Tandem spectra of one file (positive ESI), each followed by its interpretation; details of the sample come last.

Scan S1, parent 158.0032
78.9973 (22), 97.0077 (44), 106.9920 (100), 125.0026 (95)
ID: Unassigned. Eluted at 150 s.

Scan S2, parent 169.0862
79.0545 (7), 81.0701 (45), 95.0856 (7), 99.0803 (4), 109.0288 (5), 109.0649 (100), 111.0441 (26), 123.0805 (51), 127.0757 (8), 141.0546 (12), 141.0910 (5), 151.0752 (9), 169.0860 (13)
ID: Likely formula C9H12O3 ([M+H]+, ion C9H13O3+). Eluted at 152 s.
Chance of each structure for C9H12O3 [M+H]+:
  3-methyl-2-(3-oxobutyl)-2H-furan-5-one, CC(=O)CCC1OC(=O)C=C1C (0.24)
  CC(=O)CCC1=C(C)COC1=O (in silico) (0.08)
  3,5-dimethyl-5-(2-oxopropyl)furan-2-one, CC(=O)CC1(C)C=C(C)C(=O)O1 (0.05)
  2-(3-oxobutyl)cyclopentane-1,3-dione, CC(=O)CCC1C(=O)CCC1=O (0.03)
  something else (0.60)
Peak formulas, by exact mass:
  79.0545 C6H7+ (loss of C3H6O3)
  81.0701 C6H9+ (loss of C3H4O3)
  95.0856 C7H11+ (loss of C2H2O3)
  99.0803 C6H11O+ (loss of C3H2O2)
  109.0288 C6H5O2+ (loss of C3H8O)
  109.0649 C7H9O+ (loss of C2H4O2)
  111.0441 C6H7O2+ (loss of C3H6O)
  123.0805 C8H11O+ (loss of CH2O2)
  127.0757 C7H11O2+ (loss of C2H2O)
  141.0546 C7H9O3+ (loss of C2H4)
  141.0910 C8H13O2+ (loss of CO)
  151.0752 C9H11O2+ (loss of H2O)
  169.0860 C9H13O3+ (precursor)

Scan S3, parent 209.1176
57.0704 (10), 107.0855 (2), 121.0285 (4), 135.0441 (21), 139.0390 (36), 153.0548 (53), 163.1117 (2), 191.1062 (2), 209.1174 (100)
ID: Composition C12H17O3+; not identified further. Eluted at 259 s.
Peak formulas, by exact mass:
  57.0704 C4H9+
  121.0285 C7H5O2+ (loss of C5H12O)
  135.0441 C8H7O2+ (loss of C4H10O)
  139.0390 C7H7O3+ (loss of C5H10)
  153.0548 C8H9O3+ (loss of C4H8)
  209.1174 C12H17O3+ (precursor)

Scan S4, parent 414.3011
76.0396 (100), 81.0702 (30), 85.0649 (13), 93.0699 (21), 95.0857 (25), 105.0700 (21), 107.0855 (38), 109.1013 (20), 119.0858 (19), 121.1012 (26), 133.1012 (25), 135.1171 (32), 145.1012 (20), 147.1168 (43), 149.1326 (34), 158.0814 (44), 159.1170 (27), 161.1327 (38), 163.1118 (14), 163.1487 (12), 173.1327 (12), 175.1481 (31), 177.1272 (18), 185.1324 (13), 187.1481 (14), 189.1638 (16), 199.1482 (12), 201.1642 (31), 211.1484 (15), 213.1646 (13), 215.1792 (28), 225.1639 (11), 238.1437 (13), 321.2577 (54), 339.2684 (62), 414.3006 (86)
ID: Level 2: Glycoursodeoxycholic acid | C26H43NO5 | [M+H-2H2O]+ | CC(CCC(=O)NCC(=O)O)C1CCC2C3C(O)CC4CC(O)CCC4(C)C3CCC12C No standard was run, so an isomer is possible. Eluted at 204 s.
Peak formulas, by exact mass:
  76.0396 C2H6NO2+
  81.0702 C6H9+
  85.0649 C5H9O+
  93.0699 C7H9+
  95.0857 C7H11+
  105.0700 C8H9+
  107.0855 C8H11+
  109.1013 C8H13+
  119.0858 C9H11+
  121.1012 C9H13+
  133.1012 C10H13+
  135.1171 C10H15+
  145.1012 C11H13+
  147.1168 C11H15+
  149.1326 C11H17+
  158.0814 C7H12NO3+ (*C(C)CCC(=O)NCC(=O)O)
  159.1170 C12H15+
  161.1327 C12H17+
  163.1118 C11H15O+
  163.1487 C12H19+
  173.1327 C13H17+
  175.1481 C13H19+
  177.1272 C12H17O+
  185.1324 C14H17+
  187.1481 C14H19+
  189.1638 C14H21+
  199.1482 C15H19+
  201.1642 C15H21+
  211.1484 C16H19+
  213.1646 C16H21+
  215.1792 C16H23+
  225.1639 C17H21+
  238.1437 C13H20NO3+
  321.2577 C24H33+ (loss of C2H7NO3)
  339.2684 C24H35O+ (loss of C2H5NO2)
  414.3006 C26H40NO3+ (precursor)

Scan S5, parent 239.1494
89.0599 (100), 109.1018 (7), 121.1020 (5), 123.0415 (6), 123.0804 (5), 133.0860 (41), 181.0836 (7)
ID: Composition C10H23O6+; not identified further. May be an in-source fragment. Eluted at 342 s.
Peak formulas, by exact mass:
  89.0599 C4H9O2+
  109.1018 C8H13+
  121.1020 C9H13+
  123.0804 C8H11O+
  133.0860 C6H13O3+

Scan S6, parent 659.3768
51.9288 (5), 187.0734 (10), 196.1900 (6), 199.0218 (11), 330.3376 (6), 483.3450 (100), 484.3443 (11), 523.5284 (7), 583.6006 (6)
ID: No annotation. Eluted at 338 s.

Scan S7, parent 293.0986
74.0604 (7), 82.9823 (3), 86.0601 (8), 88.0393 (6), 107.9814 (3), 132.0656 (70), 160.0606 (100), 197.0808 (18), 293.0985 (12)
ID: [M+H]+ of C10H16N2O8: EDTA, O=C(O)CN(CCN(CC(=O)O)CC(=O)O)CC(=O)O. Class: Carboxylic acids and derivatives. Eluted at 172 s.
Chance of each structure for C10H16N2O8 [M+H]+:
  EDTA, O=C(O)CN(CCN(CC(=O)O)CC(=O)O)CC(=O)O (0.91)
  something else (0.09)
Peak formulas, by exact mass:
  74.0604 C3H8NO+
  86.0601 C4H8NO+
  88.0393 C3H6NO2+
  132.0656 C5H10NO3+
  160.0606 C6H10NO4+ (*CCN(CC(=O)O)CC(=O)O)
  293.0985 C10H17N2O8+ (precursor)

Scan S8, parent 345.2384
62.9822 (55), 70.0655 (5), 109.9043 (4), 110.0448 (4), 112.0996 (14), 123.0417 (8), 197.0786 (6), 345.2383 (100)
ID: Unknown. Eluted at 381 s.

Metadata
Source: Homo sapiens
MS platform: Q Exactive
Material: plasma
Clinical group: osteoarthritis
Dataset: 05122022 Osteoarthritis plasma
Accession: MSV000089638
